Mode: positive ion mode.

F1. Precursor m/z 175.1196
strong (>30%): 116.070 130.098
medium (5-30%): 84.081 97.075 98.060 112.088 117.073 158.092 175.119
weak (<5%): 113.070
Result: Best structure, with high confidence: Arginine, NC(N)=NCCCC(N)C(=O)O (C6H14N4O2, [M+H]+). RT = 32 s.
Peak assignments: 175.119 = C6H15N4O2+ (precursor); 158.092 = C6H12N3O2+; 130.098 = C5H12N3O+; 116.070 = C5H10NO2+ from *CCCC(N)C(=O)O; 113.070 = C5H9N2O+; 98.060 = C5H8NO+; 84.081 = C5H10N+
Possible structures for C6H14N4O2 [M+H]+ (probability): Arginine, NC(N)=NCCCC(N)C(=O)O, p=90%; none of these, p=10%

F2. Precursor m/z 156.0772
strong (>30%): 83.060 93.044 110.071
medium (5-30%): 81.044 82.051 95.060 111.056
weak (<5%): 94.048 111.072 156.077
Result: Level 2: histidine | C6H9N3O2 | [M+H]+ | NC(Cc1cnc[nH]1)C(=O)O. Compound class: Carboxylic acids and derivatives. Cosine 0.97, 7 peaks. RT = 33 s.
Peak assignments: 156.077 = C6H10N3O2+ (precursor); 111.056 = C5H7N2O+; 110.071 = C5H8N3+ histidine immonium; 95.060 = C5H7N2+; 93.044 = C5H5N2+; 83.060 = C4H7N2+ from *Cc1cnc[nH]1; 81.044 = C4H5N2+ from *Cc1cnc[nH]1

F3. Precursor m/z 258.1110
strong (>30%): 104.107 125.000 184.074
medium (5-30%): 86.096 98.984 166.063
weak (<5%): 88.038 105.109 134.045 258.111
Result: [M+H]+, C8H20NO6P, C[N+](C)(C)CCOP(=O)([O-])OCC(O)CO, Glycero-3-phosphocholine [level 2]. (Glycerophospholipids). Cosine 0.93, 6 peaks. RT = 34 s.
Peak assignments: 258.111 = C8H21NO6P+ (precursor); 184.074 = C5H15NO4P+ phosphocholine head group; 166.063 = C5H13NO3P+ from *P(=O)([O-])OCC[N+](C)(C)C; 125.000 = C2H6O4P+; 104.107 = C5H14NO+ choline; 98.984 = H4O4P+; 86.096 = C5H12N+

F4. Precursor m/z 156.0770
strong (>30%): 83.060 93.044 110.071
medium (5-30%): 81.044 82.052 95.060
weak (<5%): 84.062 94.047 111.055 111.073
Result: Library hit: histidine; C6H9N3O2; [M+H]+; NC(Cc1cnc[nH]1)C(=O)O. Compound class: Carboxylic acids and derivatives. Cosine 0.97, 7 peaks. RT = 35 s.
Peak assignments: 111.055 = C5H7N2O+; 110.071 = C5H8N3+ histidine immonium; 95.060 = C5H7N2+; 93.044 = C5H5N2+; 83.060 = C4H7N2+ from *Cc1cnc[nH]1; 81.044 = C4H5N2+ from *Cc1cnc[nH]1

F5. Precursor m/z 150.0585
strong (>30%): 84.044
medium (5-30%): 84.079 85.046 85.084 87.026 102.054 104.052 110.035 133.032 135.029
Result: Ion formula C5H12NO2S+; adduct and structure open. RT = 37 s.
Peak assignments: 133.032 = C5H9O2S+; 104.052 = C4H10NS+; 102.054 = C4H8NO2+; 87.026 = C4H7S+; 84.044 = C4H6NO+

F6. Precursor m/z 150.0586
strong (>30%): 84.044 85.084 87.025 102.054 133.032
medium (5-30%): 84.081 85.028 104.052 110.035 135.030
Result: Ion formula C5H12NO2S+; adduct and structure open. RT = 39 s.
Peak assignments: 133.032 = C5H9O2S+; 104.052 = C4H10NS+; 102.054 = C4H8NO2+; 85.028 = C4H5O2+; 84.081 = C5H10N+; 84.044 = C4H6NO+

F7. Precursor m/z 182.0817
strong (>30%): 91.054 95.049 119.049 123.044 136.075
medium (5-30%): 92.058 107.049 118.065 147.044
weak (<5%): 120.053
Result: Neutral formula C9H11NO3 ([M+H]+); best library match Tyrosine, SMILES NC(Cc1ccc(O)cc1)C(=O)O. RT = 39 s.
Peak assignments: 147.044 = C9H7O2+; 136.075 = C8H10NO+ tyrosine immonium; 123.044 = C7H7O2+; 119.049 = C8H7O+; 118.065 = C8H8N+; 107.049 = C7H7O+ hydroxybenzyl; 95.049 = C6H7O+ from *c1ccc(O)cc1; 91.054 = C7H7+ benzyl/tropylium

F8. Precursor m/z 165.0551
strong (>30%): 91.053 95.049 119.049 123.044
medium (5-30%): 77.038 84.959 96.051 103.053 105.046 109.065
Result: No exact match. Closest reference: Tropic acid, O=C(O)C(CO)c1ccccc1 ([M+H-H2O]+ 149.0597), shifted by +15.9949 (+O). That gives C9H9O3+. The scaffold is a hypothesis. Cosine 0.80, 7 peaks. RT = 40 s.
Peak assignments: 123.044 = C7H7O2+; 119.049 = C8H7O+; 109.065 = C7H9O+; 103.053 = C8H7+; 95.049 = C6H7O+; 91.053 = C7H7+; 77.038 = C6H5+

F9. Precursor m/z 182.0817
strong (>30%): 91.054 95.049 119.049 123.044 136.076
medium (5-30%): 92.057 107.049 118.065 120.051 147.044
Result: Putatively Tyrosine (C9H11NO3, [M+H]+): c1(CC(N)C(=O)O)ccc(O)cc1. Compound class: Organic acids and derivatives / Carboxylic acids and derivatives. RT = 41 s.
Peak assignments: 147.044 = C9H7O2+; 136.076 = C8H10NO+ tyrosine immonium; 123.044 = C7H7O2+; 119.049 = C8H7O+; 118.065 = C8H8N+; 107.049 = C7H7O+ hydroxybenzyl; 95.049 = C6H7O+ from *c1ccc(O)cc1; 91.054 = C7H7+ benzyl/tropylium

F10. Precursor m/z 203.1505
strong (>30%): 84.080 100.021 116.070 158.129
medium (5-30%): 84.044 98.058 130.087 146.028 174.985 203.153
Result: C8H19N4O2+; most likely C8H18N4O2 as [M+H]+. No structure assigned. Likely class: Carboxylic acids and derivatives. RT = 44 s.
Peak assignments: 158.129 = C7H16N3O+; 116.070 = C5H10NO2+; 84.080 = C5H10N+; 84.044 = C4H6NO+

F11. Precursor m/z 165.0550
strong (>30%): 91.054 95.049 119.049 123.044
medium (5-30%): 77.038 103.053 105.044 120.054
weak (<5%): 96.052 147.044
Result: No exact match. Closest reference: Tropic acid, O=C(O)C(CO)c1ccccc1 ([M+H-H2O]+ 149.0597), shifted by +15.9949 (+O). Ion formula C9H9O3+. Likely change: an extra oxygen (hydroxylated or oxidized form). The formula is firmer than the structure. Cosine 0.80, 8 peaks. RT = 52 s.
Peak assignments: 147.044 = C9H7O2+; 123.044 = C7H7O2+; 119.049 = C8H7O+; 103.053 = C8H7+; 95.049 = C6H7O+; 91.054 = C7H7+; 77.038 = C6H5+

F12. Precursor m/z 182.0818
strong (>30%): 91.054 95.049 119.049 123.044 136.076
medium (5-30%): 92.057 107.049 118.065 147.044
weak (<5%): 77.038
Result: [M+H]+, C9H11NO3, NC(Cc1ccc(O)cc1)C(=O)O, Tyrosine [level 2]. RT = 53 s.
Peak assignments: 147.044 = C9H7O2+; 136.076 = C8H10NO+ tyrosine immonium; 123.044 = C7H7O2+; 119.049 = C8H7O+; 118.065 = C8H8N+; 107.049 = C7H7O+ hydroxybenzyl; 95.049 = C6H7O+ from *c1ccc(O)cc1; 91.054 = C7H7+ benzyl/tropylium; 77.038 = C6H5+ phenyl

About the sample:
Organism: Kyphosus sandwicensis
Mass spectrometer: maXis
Preparation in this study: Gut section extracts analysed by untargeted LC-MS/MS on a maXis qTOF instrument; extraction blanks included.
Treatment: mixed Sargassum and Gracilaria diet
Setting: farmed
Material: pyloric caeca
Project: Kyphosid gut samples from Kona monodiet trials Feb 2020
Keywords: fish, seaweed, digestion, metabolomics
